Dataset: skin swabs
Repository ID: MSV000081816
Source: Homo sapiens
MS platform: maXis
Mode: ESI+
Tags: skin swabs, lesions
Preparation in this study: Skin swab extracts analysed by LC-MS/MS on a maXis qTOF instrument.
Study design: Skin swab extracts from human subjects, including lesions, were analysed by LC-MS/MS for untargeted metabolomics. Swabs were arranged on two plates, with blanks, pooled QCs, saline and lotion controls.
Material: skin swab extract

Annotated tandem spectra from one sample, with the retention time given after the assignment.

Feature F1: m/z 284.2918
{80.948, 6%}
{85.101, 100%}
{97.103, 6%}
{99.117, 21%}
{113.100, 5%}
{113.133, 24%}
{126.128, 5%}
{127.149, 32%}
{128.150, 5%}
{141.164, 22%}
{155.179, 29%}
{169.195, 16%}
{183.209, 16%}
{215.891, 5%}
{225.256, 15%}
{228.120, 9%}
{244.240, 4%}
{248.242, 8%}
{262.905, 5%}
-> Composition C18H38NO+; not identified further. Eluted at 8.0 min.
Assigned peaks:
85.101: C6H13+ (C12H25NO lost)
97.103: C7H13+ (C11H25NO lost)
99.117: C7H15+ (C11H23NO lost)
113.133: C8H17+ (C10H21NO lost)
126.128: C8H16N+ (C10H22O lost)
127.149: C9H19+ (C9H19NO lost)
141.164: C10H21+ (C8H17NO lost)
155.179: C11H23+ (C7H15NO lost)
169.195: C12H25+ (C6H13NO lost)
183.209: C13H27+ (C5H11NO lost)
225.256: C16H33+ (C2H5NO lost)

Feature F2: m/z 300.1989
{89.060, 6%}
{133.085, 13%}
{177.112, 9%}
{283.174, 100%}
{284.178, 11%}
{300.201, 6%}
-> Best structure, with high confidence: Hexaethylene glycol, OCCOCCOCCOCCOCCOCCO (C12H26O7, [M+NH4]+). Eluted at 2.2 min.
Assigned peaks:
89.060: C4H9O2+
133.085: C6H13O3+ (C6H17NO4 lost)
283.174: C12H27O7+ (NH3 lost)
300.201: precursor
Structure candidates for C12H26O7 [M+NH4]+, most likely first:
Hexaethylene glycol, OCCOCCOCCOCCOCCOCCO, p=96%
not listed, p=4%

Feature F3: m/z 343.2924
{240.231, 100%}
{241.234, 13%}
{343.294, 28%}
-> Composition C19H39N2O3+; not identified further. Eluted at 4.7 min.
Assigned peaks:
240.231: C15H30NO+ (C4H9NO2 lost)
343.294: precursor

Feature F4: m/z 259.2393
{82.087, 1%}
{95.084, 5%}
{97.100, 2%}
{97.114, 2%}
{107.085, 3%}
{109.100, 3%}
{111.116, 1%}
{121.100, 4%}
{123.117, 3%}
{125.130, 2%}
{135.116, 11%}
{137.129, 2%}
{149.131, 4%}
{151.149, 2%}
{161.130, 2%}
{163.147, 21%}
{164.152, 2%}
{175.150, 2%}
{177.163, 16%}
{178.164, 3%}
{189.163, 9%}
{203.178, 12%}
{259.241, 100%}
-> Composition C19H31+; not identified further. Eluted at 7.3 min.
Assigned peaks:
95.084: C7H11+ (C12H20 lost)
97.100: C7H13+ (C12H18 lost)
107.085: C8H11+ (C11H20 lost)
109.100: C8H13+ (C11H18 lost)
111.116: C8H15+ (C11H16 lost)
121.100: C9H13+ (C10H18 lost)
123.117: C9H15+ (C10H16 lost)
135.116: C10H15+ (C9H16 lost)
149.131: C11H17+ (C8H14 lost)
151.149: C11H19+ (C8H12 lost)
163.147: C12H19+ (C7H12 lost)
177.163: C13H21+ (C6H10 lost)
189.163: C14H21+ (C5H10 lost)
203.178: C15H23+ (C4H8 lost)
259.241: precursor

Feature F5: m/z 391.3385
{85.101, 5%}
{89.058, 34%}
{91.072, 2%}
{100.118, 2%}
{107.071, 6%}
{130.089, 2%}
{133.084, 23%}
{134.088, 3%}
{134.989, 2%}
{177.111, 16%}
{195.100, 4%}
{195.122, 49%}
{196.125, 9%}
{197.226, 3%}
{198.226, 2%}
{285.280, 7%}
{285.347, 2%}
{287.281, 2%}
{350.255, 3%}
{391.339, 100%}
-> C22H47O5+; most likely C22H46O5 as [M+H]+. No structure assigned. Likely class: Organooxygen compounds. Eluted at 7.4 min.
Assigned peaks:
85.101: C6H13+
107.071: C4H11O3+
195.122: C8H19O5+ (C14H28 lost)
197.226: C14H29+ (C8H18O5 lost)
285.280: C18H37O2+ (C4H10O3 lost)
391.339: precursor
Structure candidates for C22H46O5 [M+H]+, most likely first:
2-[2-[2-(2-tetradecoxyethoxy)ethoxy]ethoxy]ethanol, CCCCCCCCCCCCCCOCCOCCOCCOCCO, p=48%
not listed, p=52%

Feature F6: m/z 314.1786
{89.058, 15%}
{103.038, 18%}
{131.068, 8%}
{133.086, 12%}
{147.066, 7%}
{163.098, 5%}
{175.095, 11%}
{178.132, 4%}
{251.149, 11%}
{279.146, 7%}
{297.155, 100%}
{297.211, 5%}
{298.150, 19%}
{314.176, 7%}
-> C12H28NO8+; most likely C12H24O8 as [M+NH4]+. No structure assigned. Eluted at 2.2 min.
Assigned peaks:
89.058: C4H9O2+
103.038: C4H7O3+
133.086: C6H13O3+ (C6H15NO5 lost)
147.066: C6H11O4+ (C6H17NO4 lost)
251.149: C11H23O6+ (CH5NO2 lost)
279.146: C12H23O7+ (H2O + NH3 lost)
297.155: C12H25O8+ (NH3 lost)
298.150: C11H24NO8+ (CH4 lost)

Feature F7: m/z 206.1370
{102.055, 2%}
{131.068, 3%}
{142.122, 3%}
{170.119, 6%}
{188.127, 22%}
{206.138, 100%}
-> C9H20NO4+; most likely C9H19NO4 as [M+H]+. No structure assigned. Eluted at 5.2 min.
Assigned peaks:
102.055: C4H8NO2+ (C5H12O2 lost)
142.122: C8H16NO+ (CH2O2 + H2O lost)
170.119: C9H16NO2+ (2 H2O lost)
188.127: C9H18NO3+ (H2O lost)
206.138: precursor
Structure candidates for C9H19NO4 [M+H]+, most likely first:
Dexpanthenol, CC(C)(CO)C(O)C(=O)NCCCO, p=30%
3-hydroxy-4-(4-hydroxypentylamino)butanoic acid, CC(O)CCCNCC(O)CC(=O)O, p=5%
not listed, p=65%

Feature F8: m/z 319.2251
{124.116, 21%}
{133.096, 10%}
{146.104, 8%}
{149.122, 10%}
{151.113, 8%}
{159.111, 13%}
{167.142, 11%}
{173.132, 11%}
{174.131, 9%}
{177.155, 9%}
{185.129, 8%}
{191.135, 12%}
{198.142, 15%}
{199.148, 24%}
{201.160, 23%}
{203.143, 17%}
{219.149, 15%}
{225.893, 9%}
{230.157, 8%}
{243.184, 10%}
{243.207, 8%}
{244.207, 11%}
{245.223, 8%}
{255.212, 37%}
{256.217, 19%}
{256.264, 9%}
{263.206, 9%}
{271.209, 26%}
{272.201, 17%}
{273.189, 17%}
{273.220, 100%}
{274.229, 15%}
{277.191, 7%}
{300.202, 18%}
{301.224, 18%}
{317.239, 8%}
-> Composition C20H31O3+; not identified further. Eluted at 4.8 min.
Assigned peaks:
151.113: C10H15O+ (C10H16O2 lost)
167.142: C11H19O+ (C9H12O2 lost)
173.132: C13H17+ (C7H14O3 lost)
199.148: C15H19+ (C5H12O3 lost)
203.143: C14H19O+ (C6H12O2 lost)
245.223: C18H29+ (C2H2O3 lost)
255.212: C19H27+ (CH2O2 + H2O lost)
273.220: C19H29O+ (CH2O2 lost)
Structure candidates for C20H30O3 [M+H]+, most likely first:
Isosteviol, CC12CCC3C(CCC4C(C)(C(=O)O)CCCC34C)(CC1=O)C2, p=11%
not listed, p=89%

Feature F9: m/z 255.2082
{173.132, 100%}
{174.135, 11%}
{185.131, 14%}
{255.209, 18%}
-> Composition C19H27+; not identified further. Eluted at 6.5 min.
Assigned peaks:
173.132: C13H17+ (C6H10 lost)
185.131: C14H17+ (C5H10 lost)
255.209: precursor
Structure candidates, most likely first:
C=C1CCCC2(C)c3ccc(C(C)C)cc3CCC12 as [M+H]+, p=30%
18-Norabieta-8,11,13-trien-4-ol, CC(C)c1ccc2c(c1)CCC1C(C)(O)CCCC21C as [M+H-H2O]+, p=28%
C=C1CCC(C)C2c3ccc(C(C)C)cc3CCC12 as [M+H]+, p=6%
CC1=CCC2(C)c3ccc(C(C)C)cc3CCC2C1 as [M+H]+, p=5%
not listed, p=31%

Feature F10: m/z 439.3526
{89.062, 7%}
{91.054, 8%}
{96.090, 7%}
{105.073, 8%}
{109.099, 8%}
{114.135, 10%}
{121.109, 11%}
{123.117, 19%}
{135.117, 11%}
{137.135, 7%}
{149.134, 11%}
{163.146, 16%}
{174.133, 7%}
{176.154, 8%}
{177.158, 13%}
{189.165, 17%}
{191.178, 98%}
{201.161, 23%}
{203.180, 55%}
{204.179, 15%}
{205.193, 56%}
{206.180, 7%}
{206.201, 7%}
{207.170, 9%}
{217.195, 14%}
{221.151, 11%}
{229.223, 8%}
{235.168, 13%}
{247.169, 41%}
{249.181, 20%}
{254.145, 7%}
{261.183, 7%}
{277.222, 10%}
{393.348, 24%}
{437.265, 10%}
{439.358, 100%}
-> Composition C30H47O2+; not identified further. Eluted at 7.1 min.
Assigned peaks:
91.054: C7H7+
123.117: C9H15+
135.117: C10H15+
149.134: C11H17+
163.146: C12H19+
189.165: C14H21+
191.178: C14H23+
201.161: C15H21+
203.180: C15H23+
205.193: C15H25+
217.195: C16H25+
235.168: C15H23O2+
247.169: C16H23O2+ (C14H24 lost)
261.183: C17H25O2+ (C13H22 lost)
393.348: C29H45+ (CH2O2 lost)
439.358: precursor

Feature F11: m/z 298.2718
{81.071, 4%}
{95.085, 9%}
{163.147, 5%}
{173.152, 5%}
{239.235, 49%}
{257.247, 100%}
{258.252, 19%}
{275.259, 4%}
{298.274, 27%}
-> Composition C18H36NO2+; not identified further. Eluted at 7.7 min.
Assigned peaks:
81.071: C6H9+
95.085: C7H11+
163.147: C12H19+ (C6H17NO2 lost)
173.152: C10H21O2+ (C8H15N lost)
239.235: C16H31O+ (C2H5NO lost)
257.247: C16H33O2+ (C2H3N lost)
298.274: precursor

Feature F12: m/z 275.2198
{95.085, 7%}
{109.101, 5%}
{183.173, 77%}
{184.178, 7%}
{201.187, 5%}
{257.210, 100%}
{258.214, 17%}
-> [M+H]+ of MG 12:0, C15H30O4. Eluted at 5.7 min.
Assigned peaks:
95.085: C7H11+ (C8H20O4 lost)
109.101: C8H13+ (C7H18O4 lost)
183.173: C12H23O+ (C3H8O3 lost)
201.187: C12H25O2+ (C3H6O2 lost)
257.210: C15H29O3+ (H2O lost)
